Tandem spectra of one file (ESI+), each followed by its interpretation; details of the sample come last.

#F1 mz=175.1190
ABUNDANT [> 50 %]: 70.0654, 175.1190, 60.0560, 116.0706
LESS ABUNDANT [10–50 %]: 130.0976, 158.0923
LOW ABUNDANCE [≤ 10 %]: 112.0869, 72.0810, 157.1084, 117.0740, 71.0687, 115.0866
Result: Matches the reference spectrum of Arginine. Formula C6H14N4O2, ion [M+H]+, structure N=C(N)NCCCC(N)C(=O)O. Isomers are not excluded. RT 0.2 min.
Assigned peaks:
- 70.0654 C4H8N+
- 72.0810 C4H10N+
- 112.0869 C5H10N3+ loss of CH5NO2
- 115.0866 C5H11N2O+ loss of CH4N2O
- 116.0706 C5H10NO2+ from *CCCC(N)C(=O)O
- 130.0976 C5H12N3O+ loss of CH3NO
- 157.1084 C6H13N4O+ loss of H2O
- 158.0923 C6H12N3O2+ loss of NH3
- 175.1190 precursor

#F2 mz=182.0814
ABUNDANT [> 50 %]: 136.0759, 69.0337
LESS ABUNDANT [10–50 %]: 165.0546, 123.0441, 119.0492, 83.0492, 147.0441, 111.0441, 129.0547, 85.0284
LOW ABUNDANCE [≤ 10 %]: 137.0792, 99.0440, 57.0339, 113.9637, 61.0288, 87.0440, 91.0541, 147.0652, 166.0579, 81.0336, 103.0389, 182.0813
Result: Formula C9H11NO3, ion [M+H]+. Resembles Tyrosine (NC(Cc1ccc(O)cc1)C(=O)O) but not peak for peak; possibly an isomer. RT 0.3 min.
Assigned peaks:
- 91.0541 C7H7+ loss of C2H5NO3
- 119.0492 C8H7O+ loss of CH5NO2
- 123.0441 C7H7O2+ loss of C2H5NO
- 136.0759 C8H10NO+ loss of CH2O2
- 147.0441 C9H7O2+ loss of H2O + NH3
- 165.0546 C9H9O3+ loss of NH3
- 182.0813 precursor

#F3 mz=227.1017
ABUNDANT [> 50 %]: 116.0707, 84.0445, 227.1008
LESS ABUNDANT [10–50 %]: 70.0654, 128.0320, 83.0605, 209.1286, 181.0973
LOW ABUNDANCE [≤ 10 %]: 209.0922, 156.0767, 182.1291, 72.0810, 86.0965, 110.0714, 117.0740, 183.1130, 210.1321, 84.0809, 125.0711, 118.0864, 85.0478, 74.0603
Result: Unknown. RT 0.3 min.

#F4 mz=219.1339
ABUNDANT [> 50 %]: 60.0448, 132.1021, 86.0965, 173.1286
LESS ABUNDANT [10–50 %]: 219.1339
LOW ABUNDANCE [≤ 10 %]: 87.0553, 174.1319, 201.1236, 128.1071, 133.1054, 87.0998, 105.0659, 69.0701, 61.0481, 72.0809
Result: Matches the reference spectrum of Serylleucine. Formula C9H18N2O4, ion [M+H]+, structure CC(C)CC(NC(=O)C(N)CO)C(=O)O. No standard was run, so an isomer is possible. Belongs to Organic acids and derivatives / Carboxylic acids and derivatives. RT 0.5 min.
Assigned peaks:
- 60.0448 C2H6NO+
- 69.0701 C5H9+
- 72.0809 C4H10N+
- 86.0965 C5H12N+
- 87.0553 C3H7N2O+
- 105.0659 C3H9N2O2+
- 128.1071 C7H14NO+ loss of C2H5NO3
- 132.1021 C6H14NO2+ loss of C3H5NO2
- 173.1286 C8H17N2O2+ loss of CH2O2
- 201.1236 C9H17N2O3+ loss of H2O
- 219.1339 precursor

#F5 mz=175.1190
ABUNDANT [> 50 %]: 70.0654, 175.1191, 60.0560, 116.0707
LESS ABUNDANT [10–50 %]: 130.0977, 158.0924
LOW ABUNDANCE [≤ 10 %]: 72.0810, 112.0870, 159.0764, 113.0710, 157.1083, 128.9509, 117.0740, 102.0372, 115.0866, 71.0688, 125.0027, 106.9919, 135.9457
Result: Neutral formula C6H14N4O2 ([M+H]+); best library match Arginine, SMILES N=C(N)NCCCC(N)C(=O)O. Stereochemistry is not determined. Compound class: Carboxylic acids and derivatives. RT 0.6 min.
Assigned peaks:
- 70.0654 C4H8N+
- 72.0810 C4H10N+
- 112.0870 C5H10N3+ loss of CH5NO2
- 113.0710 C5H9N2O+ loss of CH6N2O
- 115.0866 C5H11N2O+ loss of CH4N2O
- 116.0707 C5H10NO2+ from *CCCC(N)C(=O)O
- 130.0977 C5H12N3O+ loss of CH3NO
- 157.1083 C6H13N4O+ loss of H2O
- 158.0924 C6H12N3O2+ loss of NH3
- 175.1191 precursor

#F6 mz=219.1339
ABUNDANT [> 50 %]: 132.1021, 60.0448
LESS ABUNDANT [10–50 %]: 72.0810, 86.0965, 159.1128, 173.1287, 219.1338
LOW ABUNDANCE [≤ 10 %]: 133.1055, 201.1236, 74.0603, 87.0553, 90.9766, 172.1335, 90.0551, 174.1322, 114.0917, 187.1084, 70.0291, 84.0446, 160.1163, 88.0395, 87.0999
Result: Ion formula C9H19N2O4+; adduct and structure open. Likely class: Carboxylic acids and derivatives. Estimated probability 1.00. RT 0.7 min.
Assigned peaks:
- 60.0448 C2H6NO+
- 72.0810 C4H10N+
- 74.0603 C3H8NO+
- 86.0965 C5H12N+
- 87.0553 C3H7N2O+
- 132.1021 C6H14NO2+ loss of C3H5NO2
- 159.1128 C7H15N2O2+ loss of C2H4O2
- 173.1287 C8H17N2O2+ loss of CH2O2
- 201.1236 C9H17N2O3+ loss of H2O
- 219.1338 precursor

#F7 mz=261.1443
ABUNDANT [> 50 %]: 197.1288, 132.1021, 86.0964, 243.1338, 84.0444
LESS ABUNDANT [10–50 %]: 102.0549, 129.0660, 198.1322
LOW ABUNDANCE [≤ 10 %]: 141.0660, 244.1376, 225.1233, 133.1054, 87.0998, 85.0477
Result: C11H21N2O5+; most likely C11H20N2O5 as [M+H]+. No structure assigned. Likely class: Carboxylic acids and derivatives. Estimated probability 0.98. RT 0.7 min.
Assigned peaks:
- 84.0444 C4H6NO+
- 86.0964 C5H12N+
- 102.0549 C4H8NO2+
- 129.0660 C5H9N2O2+
- 132.1021 C6H14NO2+
- 141.0660 C6H9N2O2+
- 197.1288 C10H17N2O2+ loss of CH2O2 + H2O
- 225.1233 C11H17N2O3+ loss of 2 H2O
- 243.1338 C11H19N2O4+ loss of H2O
Candidates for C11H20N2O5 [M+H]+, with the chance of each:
- glutamylisoleucine, CCC(C)C(NC(=O)C(N)CCC(=O)O)C(=O)O 0.43
- Glu-Leu, CC(C)CC(NC(=O)C(N)CCC(=O)O)C(=O)O 0.03
- gamma-Glu-Ile, CCC(C)C(NC(=O)CCC(N)C(=O)O)C(=O)O 0.03
- something else 0.51

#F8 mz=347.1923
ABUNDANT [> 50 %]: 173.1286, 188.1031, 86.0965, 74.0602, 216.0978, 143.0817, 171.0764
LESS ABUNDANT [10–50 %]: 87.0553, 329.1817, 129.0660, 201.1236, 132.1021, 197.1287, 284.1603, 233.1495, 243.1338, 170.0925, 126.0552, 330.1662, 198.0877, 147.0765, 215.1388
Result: C14H27N4O6+; most likely C14H26N4O6 as [M+H]+. No structure assigned. Likely class: Polypeptides. Estimated probability 0.99. RT 0.7 min.
Assigned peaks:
- 74.0602 C3H8NO+
- 86.0965 C5H12N+
- 87.0553 C3H7N2O+
- 126.0552 C6H8NO2+
- 129.0660 C5H9N2O2+
- 132.1021 C6H14NO2+
- 143.0817 C6H11N2O2+
- 147.0765 C5H11N2O3+
- 170.0925 C7H12N3O2+
- 171.0764 C7H11N2O3+
- 173.1286 C8H17N2O2+
- 188.1031 C7H14N3O3+
- 197.1287 C10H17N2O2+
- 198.0877 C8H12N3O3+
- 201.1236 C9H17N2O3+
- 215.1388 C10H19N2O3+
- 216.0978 C8H14N3O4+
- 233.1495 C10H21N2O4+
- 243.1338 C11H19N2O4+
- 284.1603 C13H22N3O4+ loss of CH5NO2
- 329.1817 C14H25N4O5+ loss of H2O
- 330.1662 C14H24N3O6+ loss of NH3
Candidates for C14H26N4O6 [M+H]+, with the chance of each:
- Asn-Thr-Leu, CC(C)CC(NC(=O)C(NC(=O)C(N)CC(N)=O)C(C)O)C(=O)O 0.13
- Asn-Thr-Ile, CCC(C)C(NC(=O)C(NC(=O)C(N)CC(N)=O)C(C)O)C(=O)O 0.06
- something else 0.81

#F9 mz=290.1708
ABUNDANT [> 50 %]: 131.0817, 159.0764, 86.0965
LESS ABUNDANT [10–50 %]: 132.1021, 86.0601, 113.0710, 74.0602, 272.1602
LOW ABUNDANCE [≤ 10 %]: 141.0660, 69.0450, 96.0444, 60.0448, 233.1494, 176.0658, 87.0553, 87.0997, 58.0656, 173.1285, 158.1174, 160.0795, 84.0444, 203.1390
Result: C12H24N3O5+; most likely C12H23N3O5 as [M+H]+. No structure assigned. Estimated probability 0.99. RT 0.7 min.
Assigned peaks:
- 58.0656 C3H8N+
- 60.0448 C2H6NO+
- 69.0450 C3H5N2+
- 74.0602 C3H8NO+
- 86.0601 C4H8NO+
- 86.0965 C5H12N+
- 87.0553 C3H7N2O+
- 96.0444 C5H6NO+
- 113.0710 C5H9N2O+
- 131.0817 C5H11N2O2+
- 132.1021 C6H14NO2+
- 141.0660 C6H9N2O2+
- 159.0764 C6H11N2O3+
- 176.0658 C5H10N3O4+
- 233.1494 C10H21N2O4+ loss of C2H3NO
- 272.1602 C12H22N3O4+ loss of H2O
Candidates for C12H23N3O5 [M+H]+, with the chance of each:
- Gly-Thr-Leu, CC(C)CC(NC(=O)C(NC(=O)CN)C(C)O)C(=O)O 0.12
- Ser-Ala-Leu, CC(C)CC(NC(=O)C(C)NC(=O)C(N)CO)C(=O)O 0.03
- something else 0.85

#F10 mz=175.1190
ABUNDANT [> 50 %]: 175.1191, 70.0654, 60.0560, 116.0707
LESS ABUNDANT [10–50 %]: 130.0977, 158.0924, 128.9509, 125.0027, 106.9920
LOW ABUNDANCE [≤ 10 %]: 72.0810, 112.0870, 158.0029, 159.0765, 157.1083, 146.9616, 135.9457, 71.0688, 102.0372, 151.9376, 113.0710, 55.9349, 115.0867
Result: Level 2: Arginine | C6H14N4O2 | [M+H]+ | N=C(N)NCCCC(N)C(=O)O A positional isomer or stereoisomer could give the same spectrum. RT 0.8 min.
Assigned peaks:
- 70.0654 C4H8N+
- 72.0810 C4H10N+
- 112.0870 C5H10N3+ loss of CH5NO2
- 113.0710 C5H9N2O+ loss of CH6N2O
- 115.0867 C5H11N2O+ loss of CH4N2O
- 116.0707 C5H10NO2+ from *CCCC(N)C(=O)O
- 130.0977 C5H12N3O+ loss of CH3NO
- 157.1083 C6H13N4O+ loss of H2O
- 158.0924 C6H12N3O2+ loss of NH3
- 175.1191 precursor

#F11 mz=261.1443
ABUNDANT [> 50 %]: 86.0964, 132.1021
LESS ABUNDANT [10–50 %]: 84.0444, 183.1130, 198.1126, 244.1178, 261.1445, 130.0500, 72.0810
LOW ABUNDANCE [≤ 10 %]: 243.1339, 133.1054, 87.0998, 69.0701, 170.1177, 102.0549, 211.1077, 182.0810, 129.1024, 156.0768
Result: gamma-Glutamylleucine, C11H20N2O5, [M+H]+, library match (level 2). SMILES CC(C)CC(NC(=O)CCC(N)C(=O)O)C(=O)O Stereochemistry is not determined. Compound class: Organic acids and derivatives > Carboxylic acids and derivatives. RT 1.0 min.
Assigned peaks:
- 84.0444 C4H6NO+
- 86.0964 C5H12N+
- 102.0549 C4H8NO2+
- 130.0500 C5H8NO3+
- 132.1021 C6H14NO2+
- 170.1177 C9H16NO2+ loss of C2H5NO3
- 198.1126 C10H16NO3+ loss of CH5NO2
- 243.1339 C11H19N2O4+ loss of H2O
- 244.1178 C11H18NO5+ loss of NH3
- 261.1445 precursor

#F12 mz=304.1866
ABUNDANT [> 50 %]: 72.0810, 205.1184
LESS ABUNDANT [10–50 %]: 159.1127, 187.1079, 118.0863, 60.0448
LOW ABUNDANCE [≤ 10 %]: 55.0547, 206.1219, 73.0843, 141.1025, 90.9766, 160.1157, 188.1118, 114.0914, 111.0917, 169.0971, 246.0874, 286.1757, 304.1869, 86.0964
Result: C13H26N3O5+; most likely C13H25N3O5 as [M+H]+. No structure assigned. Estimated probability 0.97. RT 1.2 min.
Assigned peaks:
- 55.0547 C4H7+
- 60.0448 C2H6NO+
- 72.0810 C4H10N+
- 118.0863 C5H12NO2+
- 141.1025 C7H13N2O+
- 159.1127 C7H15N2O2+
- 187.1079 C8H15N2O3+
- 205.1184 C8H17N2O4+ loss of C5H9NO
- 304.1869 precursor
Candidates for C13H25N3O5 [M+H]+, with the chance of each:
- Val-Ser-Val, CC(C)C(N)C(=O)NC(CO)C(=O)NC(C(=O)O)C(C)C 0.35
- something else 0.65

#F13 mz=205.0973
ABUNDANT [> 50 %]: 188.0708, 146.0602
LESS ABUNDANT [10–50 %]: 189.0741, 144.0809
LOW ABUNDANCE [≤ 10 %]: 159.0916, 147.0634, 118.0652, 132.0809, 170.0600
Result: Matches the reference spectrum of Tryptophan. Formula C11H12N2O2, ion [M+H]+, structure NC(Cc1c[nH]c2ccccc12)C(=O)O. The isomer O=C(O)CNCc1c[nH]c2ccccc12 fits about as well. Compound class: Organoheterocyclic compounds / Indoles and derivatives. RT 1.2 min.
Assigned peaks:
- 118.0652 C8H8N+ loss of C3H5NO2
- 132.0809 C9H10N+ loss of C2H3NO2
- 144.0809 C10H10N+ loss of CH3NO2
- 146.0602 C9H8NO+ loss of C2H5NO
- 159.0916 C10H11N2+ loss of CH2O2
- 170.0600 C11H8NO+ loss of H2O + NH3
- 188.0708 C11H10NO2+ loss of NH3

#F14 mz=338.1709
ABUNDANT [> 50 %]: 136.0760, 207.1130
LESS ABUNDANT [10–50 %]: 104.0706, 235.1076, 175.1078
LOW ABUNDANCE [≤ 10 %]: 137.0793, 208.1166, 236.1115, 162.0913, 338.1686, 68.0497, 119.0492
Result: C16H24N3O5+; most likely C16H23N3O5 as [M+H]+. No structure assigned. Estimated probability 1.00. RT 1.3 min.
Assigned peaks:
- 104.0706 C4H10NO2+
- 136.0760 C8H10NO+
- 175.1078 C7H15N2O3+
- 207.1130 C11H15N2O2+
- 235.1076 C12H15N2O3+
- 338.1686 precursor
Candidates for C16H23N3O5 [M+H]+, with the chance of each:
- COC(=O)C(C)NC(=O)C(C)NC(=O)C(N)Cc1ccc(O)cc1 (in silico) 0.17
- something else 0.83

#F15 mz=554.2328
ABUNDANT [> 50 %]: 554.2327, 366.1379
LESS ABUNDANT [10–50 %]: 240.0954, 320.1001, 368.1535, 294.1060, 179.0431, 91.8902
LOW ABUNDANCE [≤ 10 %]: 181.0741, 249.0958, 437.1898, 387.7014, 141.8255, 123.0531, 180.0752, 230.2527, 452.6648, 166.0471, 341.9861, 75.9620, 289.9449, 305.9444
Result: No annotation. RT 1.7 min.

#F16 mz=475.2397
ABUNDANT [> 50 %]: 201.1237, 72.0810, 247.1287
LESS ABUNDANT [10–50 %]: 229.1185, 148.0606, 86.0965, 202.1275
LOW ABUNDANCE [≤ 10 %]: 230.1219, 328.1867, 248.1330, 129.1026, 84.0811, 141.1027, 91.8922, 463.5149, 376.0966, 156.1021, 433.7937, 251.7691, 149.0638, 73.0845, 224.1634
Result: C20H35N4O9+; most likely C20H34N4O9 as [M+H]+. No structure assigned. Likely class: Polypeptides. Estimated probability 0.96. RT 1.8 min.
Assigned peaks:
- 72.0810 C4H10N+
- 84.0811 C5H10N+
- 86.0965 C5H12N+
- 129.1026 C6H13N2O+
- 141.1027 C7H13N2O+
- 148.0606 C5H10NO4+
- 201.1237 C9H17N2O3+
- 229.1185 C10H17N2O4+
- 247.1287 C10H19N2O5+
- 328.1867 C15H26N3O5+
Candidates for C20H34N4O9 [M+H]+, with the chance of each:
- CC(C)C(NC(=O)C(N)CCC(=O)O)C(=O)NC(C(=O)NC(CCC(=O)O)C(=O)O)C(C)C (in silico) 0.20
- something else 0.80

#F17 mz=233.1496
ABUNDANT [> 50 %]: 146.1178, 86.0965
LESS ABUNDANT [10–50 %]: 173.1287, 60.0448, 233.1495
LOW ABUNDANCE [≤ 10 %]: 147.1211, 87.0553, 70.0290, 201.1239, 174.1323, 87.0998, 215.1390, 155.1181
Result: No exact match. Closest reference: Ser-Ile, CCC(C)C(NC(=O)C(N)CO)C(=O)O ([M+H]+ 219.1339), shifted by +14.0157 (+CH2). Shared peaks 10, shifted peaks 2. That gives C10H20N2O4 ([M+H]+). Likely change: one more CH2 (methylated form or homolog). Treat the relationship as a lead only. RT 1.9 min.
Assigned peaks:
- 60.0448 C2H6NO+
- 86.0965 C5H12N+
- 87.0553 C3H7N2O+
- 146.1178 C7H16NO2+ loss of C3H5NO2
- 155.1181 C8H15N2O+ loss of C2H6O3
- 173.1287 C8H17N2O2+ loss of C2H4O2
- 201.1239 C9H17N2O3+ loss of CH4O
- 215.1390 C10H19N2O3+ loss of H2O
- 233.1495 precursor

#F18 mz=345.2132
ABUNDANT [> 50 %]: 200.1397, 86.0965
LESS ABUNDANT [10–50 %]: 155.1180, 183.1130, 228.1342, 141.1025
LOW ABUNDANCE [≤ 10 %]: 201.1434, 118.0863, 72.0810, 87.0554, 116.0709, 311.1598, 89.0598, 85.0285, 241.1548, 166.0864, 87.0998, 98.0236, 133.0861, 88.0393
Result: C15H29N4O5+; most likely C15H28N4O5 as [M+H]+. No structure assigned. Estimated probability 0.96. RT 2.0 min.
Assigned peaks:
- 72.0810 C4H10N+
- 86.0965 C5H12N+
- 87.0554 C3H7N2O+
- 116.0709 C5H10NO2+
- 118.0863 C5H12NO2+
- 141.1025 C7H13N2O+
- 155.1180 C8H15N2O+
- 183.1130 C9H15N2O2+
- 200.1397 C9H18N3O2+
- 228.1342 C10H18N3O3+
Candidates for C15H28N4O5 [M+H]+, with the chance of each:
- Asn-Leu-Val, CC(C)CC(NC(=O)C(N)CC(N)=O)C(=O)NC(C(=O)O)C(C)C 0.15
- Asn-Ile-Val, CCC(C)C(NC(=O)C(N)CC(N)=O)C(=O)NC(C(=O)O)C(C)C 0.11
- something else 0.74

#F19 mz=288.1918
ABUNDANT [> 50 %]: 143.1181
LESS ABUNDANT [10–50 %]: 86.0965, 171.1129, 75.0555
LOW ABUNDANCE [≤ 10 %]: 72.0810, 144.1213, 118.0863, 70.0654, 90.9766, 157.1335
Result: C13H26N3O4+; most likely C13H25N3O4 as [M+H]+. No structure assigned. Estimated probability 0.97. RT 2.0 min.
Assigned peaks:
- 70.0654 C4H8N+
- 72.0810 C4H10N+
- 75.0555 C2H7N2O+
- 86.0965 C5H12N+
- 118.0863 C5H12NO2+
- 143.1181 C7H15N2O+
- 171.1129 C8H15N2O2+
Candidates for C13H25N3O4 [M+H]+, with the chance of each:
- Gly-Ile-Val, CCC(C)C(NC(=O)CN)C(=O)NC(C(=O)O)C(C)C 0.23
- Gly-Leu-Val, CC(C)CC(NC(=O)CN)C(=O)NC(C(=O)O)C(C)C 0.07
- something else 0.70

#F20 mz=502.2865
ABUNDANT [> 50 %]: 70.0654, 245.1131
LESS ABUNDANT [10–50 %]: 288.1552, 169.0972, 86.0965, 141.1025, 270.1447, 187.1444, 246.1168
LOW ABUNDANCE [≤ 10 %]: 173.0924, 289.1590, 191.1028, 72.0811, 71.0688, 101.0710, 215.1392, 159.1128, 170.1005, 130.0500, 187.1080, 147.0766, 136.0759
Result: C22H40N5O8+; most likely C22H39N5O8 as [M+H]+. No structure assigned. Likely class: Polypeptides. Estimated probability 0.98. RT 2.0 min.
Assigned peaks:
- 70.0654 C4H8N+
- 86.0965 C5H12N+
- 141.1025 C7H13N2O+
- 169.0972 C8H13N2O2+
- 173.0924 C7H13N2O3+
- 187.1444 C9H19N2O2+
- 245.1131 C10H17N2O5+
- 270.1447 C12H20N3O4+
- 288.1552 C12H22N3O5+

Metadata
Sample origin: Homo sapiens
Acquired on: Q Exactive
Study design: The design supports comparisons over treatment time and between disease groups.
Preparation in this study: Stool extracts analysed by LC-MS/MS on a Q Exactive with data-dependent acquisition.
Time: week 0
Clinical group: Crohn's disease
Material: feces
Data set: Untargeted Metabolomics Samples UCSD
Keywords: untargeted metabolomics, LCMS
Accession: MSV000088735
